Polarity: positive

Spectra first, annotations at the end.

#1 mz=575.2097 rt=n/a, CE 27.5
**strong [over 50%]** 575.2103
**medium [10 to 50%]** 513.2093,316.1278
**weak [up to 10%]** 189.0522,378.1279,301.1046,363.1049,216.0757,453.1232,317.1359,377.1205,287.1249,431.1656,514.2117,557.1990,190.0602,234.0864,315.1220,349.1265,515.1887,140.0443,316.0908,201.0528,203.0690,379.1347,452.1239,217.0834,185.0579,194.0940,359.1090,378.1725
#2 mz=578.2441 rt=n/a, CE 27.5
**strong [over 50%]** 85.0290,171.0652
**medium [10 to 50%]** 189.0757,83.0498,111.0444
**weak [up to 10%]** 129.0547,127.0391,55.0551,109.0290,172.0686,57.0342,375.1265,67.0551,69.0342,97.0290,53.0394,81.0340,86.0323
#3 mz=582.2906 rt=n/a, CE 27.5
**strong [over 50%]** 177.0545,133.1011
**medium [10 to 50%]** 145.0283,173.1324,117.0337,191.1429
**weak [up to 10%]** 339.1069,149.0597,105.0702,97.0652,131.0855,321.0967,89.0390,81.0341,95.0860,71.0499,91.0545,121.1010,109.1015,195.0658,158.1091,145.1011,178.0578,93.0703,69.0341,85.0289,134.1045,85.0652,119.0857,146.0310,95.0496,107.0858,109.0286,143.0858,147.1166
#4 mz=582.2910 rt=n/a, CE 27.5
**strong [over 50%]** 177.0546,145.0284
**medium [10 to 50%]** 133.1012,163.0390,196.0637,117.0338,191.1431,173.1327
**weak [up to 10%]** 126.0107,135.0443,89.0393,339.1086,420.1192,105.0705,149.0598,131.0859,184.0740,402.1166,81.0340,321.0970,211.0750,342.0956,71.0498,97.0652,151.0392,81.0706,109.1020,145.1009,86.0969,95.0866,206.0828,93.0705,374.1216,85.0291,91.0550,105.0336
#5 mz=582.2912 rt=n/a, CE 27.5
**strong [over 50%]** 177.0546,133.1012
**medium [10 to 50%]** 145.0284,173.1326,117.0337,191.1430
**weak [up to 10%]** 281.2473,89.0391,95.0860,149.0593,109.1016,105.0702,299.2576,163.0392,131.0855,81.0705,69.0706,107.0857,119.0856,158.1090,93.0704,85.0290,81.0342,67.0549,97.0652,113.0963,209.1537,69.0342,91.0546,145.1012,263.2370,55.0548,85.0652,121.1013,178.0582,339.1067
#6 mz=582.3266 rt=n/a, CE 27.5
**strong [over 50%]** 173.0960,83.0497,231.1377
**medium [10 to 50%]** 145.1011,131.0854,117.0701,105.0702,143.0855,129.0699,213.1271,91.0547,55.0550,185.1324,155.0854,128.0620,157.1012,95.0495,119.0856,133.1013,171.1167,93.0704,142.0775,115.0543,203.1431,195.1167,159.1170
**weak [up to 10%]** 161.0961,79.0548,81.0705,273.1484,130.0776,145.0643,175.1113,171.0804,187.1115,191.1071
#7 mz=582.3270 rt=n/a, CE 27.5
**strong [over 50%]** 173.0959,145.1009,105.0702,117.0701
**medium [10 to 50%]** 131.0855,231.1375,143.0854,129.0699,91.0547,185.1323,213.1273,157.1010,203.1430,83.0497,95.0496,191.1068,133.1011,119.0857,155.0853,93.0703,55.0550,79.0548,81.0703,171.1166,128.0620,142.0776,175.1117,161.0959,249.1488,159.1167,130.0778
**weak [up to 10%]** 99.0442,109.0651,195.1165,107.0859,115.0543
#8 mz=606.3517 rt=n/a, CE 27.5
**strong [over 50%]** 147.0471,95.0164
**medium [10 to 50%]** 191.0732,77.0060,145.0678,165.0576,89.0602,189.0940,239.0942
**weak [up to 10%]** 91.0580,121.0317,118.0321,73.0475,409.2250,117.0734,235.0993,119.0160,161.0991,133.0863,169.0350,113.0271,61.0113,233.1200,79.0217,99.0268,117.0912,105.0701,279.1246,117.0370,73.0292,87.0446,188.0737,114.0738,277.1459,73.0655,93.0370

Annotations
1 (575.2097): Ion C27H36NaO12+, likely [M+Na]+ of C27H36O12; structure open.
Fragment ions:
189.0522 C9H10NaO3+
287.1249 C15H20NaO4+
301.1046 C15H18NaO5+
316.1278 C16H21NaO5+•
317.1359 C16H22NaO5+
349.1265 C16H22NaO7+
363.1049 C16H20NaO8+
377.1205 C17H22NaO8+
378.1279 C17H23NaO8+•
513.2093 C26H34NaO9+ loss of CH2O3
515.1887 C25H32NaO10+ loss of C2H4O2
557.1990 C27H34NaO11+ loss of H2O
575.2103 C27H36NaO12+ precursor
2 (578.2441): Ion C25H40NO14+, likely [M+NH4]+ of C25H36O14; structure open. Class: Organooxygen compounds.
Fragment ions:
55.0551 C4H7+
83.0498 C5H7O+
85.0290 C4H5O2+
111.0444 C6H7O2+
127.0391 C6H7O3+
129.0547 C6H9O3+
171.0652 C8H11O4+
189.0757 C8H13O5+
3 (582.2906): Ion C29H44NO11+, likely [M+NH4]+ of C29H40O11; structure open. Class: Prenol lipids.
Fragment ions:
89.0390 C7H5+
97.0652 C6H9O+
105.0702 C8H9+
117.0337 C8H5O+
131.0855 C10H11+
133.1011 C10H13+
145.0283 C9H5O2+
149.0597 C9H9O2+
173.1324 C13H17+
177.0545 C10H9O3+
191.1429 C13H19O+
321.0967 C16H17O7+
339.1069 C16H19O8+
4 (582.2910): Ion C29H44NO11+, likely [M+NH4]+ of C29H40O11; structure open. Class: Prenol lipids.
Fragment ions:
89.0393 C7H5+
105.0705 C8H9+
117.0338 C8H5O+
131.0859 C10H11+
133.1012 C10H13+
135.0443 C8H7O2+
145.0284 C9H5O2+
149.0598 C9H9O2+
163.0390 C9H7O3+
173.1327 C13H17+
177.0546 C10H9O3+
191.1431 C13H19O+
339.1086 C16H19O8+
5 (582.2912): Ion C29H44NO11+, likely [M+NH4]+ of C29H40O11; structure open. Class: Prenol lipids.
Fragment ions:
81.0705 C6H9+
89.0391 C7H5+
95.0860 C7H11+
105.0702 C8H9+
109.1016 C8H13+
117.0337 C8H5O+
131.0855 C10H11+
133.1012 C10H13+
145.0284 C9H5O2+
149.0593 C9H9O2+
163.0392 C9H7O3+
173.1326 C13H17+
177.0546 C10H9O3+
191.1430 C13H19O+
281.2473 C18H33O2+
299.2576 C18H35O3+
6 (582.3266): Ion C30H48NO10+, likely [M+NH4]+ of C30H44O10; structure open. Class: Prenol lipids.
Fragment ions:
55.0550 C4H7+
79.0548 C6H7+
81.0705 C6H9+
83.0497 C5H7O+
91.0547 C7H7+
93.0704 C7H9+
95.0495 C6H7O+
105.0702 C8H9+
115.0543 C9H7+
117.0701 C9H9+
119.0856 C9H11+
128.0620 C10H8+•
129.0699 C10H9+
131.0854 C10H11+
133.1013 C10H13+
142.0775 C11H10+•
143.0855 C11H11+
145.0643 C10H9O+
145.1011 C11H13+
155.0854 C12H11+
157.1012 C12H13+
159.1170 C12H15+
161.0961 C11H13O+
171.0804 C12H11O+
171.1167 C13H15+
173.0960 C12H13O+
175.1113 C12H15O+
185.1324 C14H17+
187.1115 C13H15O+
191.1071 C12H15O2+
195.1167 C15H15+
203.1431 C14H19O+
213.1271 C15H17O+
231.1377 C15H19O2+
273.1484 C17H21O3+
7 (582.3270): Ion C30H48NO10+, likely [M+NH4]+ of C30H44O10; structure open. Class: Prenol lipids.
Fragment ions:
55.0550 C4H7+
79.0548 C6H7+
81.0703 C6H9+
83.0497 C5H7O+
91.0547 C7H7+
93.0703 C7H9+
95.0496 C6H7O+
99.0442 C5H7O2+
105.0702 C8H9+
107.0859 C8H11+
109.0651 C7H9O+
115.0543 C9H7+
117.0701 C9H9+
119.0857 C9H11+
128.0620 C10H8+•
129.0699 C10H9+
130.0778 C10H10+•
131.0855 C10H11+
133.1011 C10H13+
142.0776 C11H10+•
143.0854 C11H11+
145.1009 C11H13+
155.0853 C12H11+
157.1010 C12H13+
159.1167 C12H15+
161.0959 C11H13O+
171.1166 C13H15+
173.0959 C12H13O+
175.1117 C12H15O+
185.1323 C14H17+
191.1068 C12H15O2+
195.1165 C15H15+
203.1430 C14H19O+
213.1273 C15H17O+
231.1375 C15H19O2+
249.1488 C15H21O3+
8 (606.3517): No annotation.
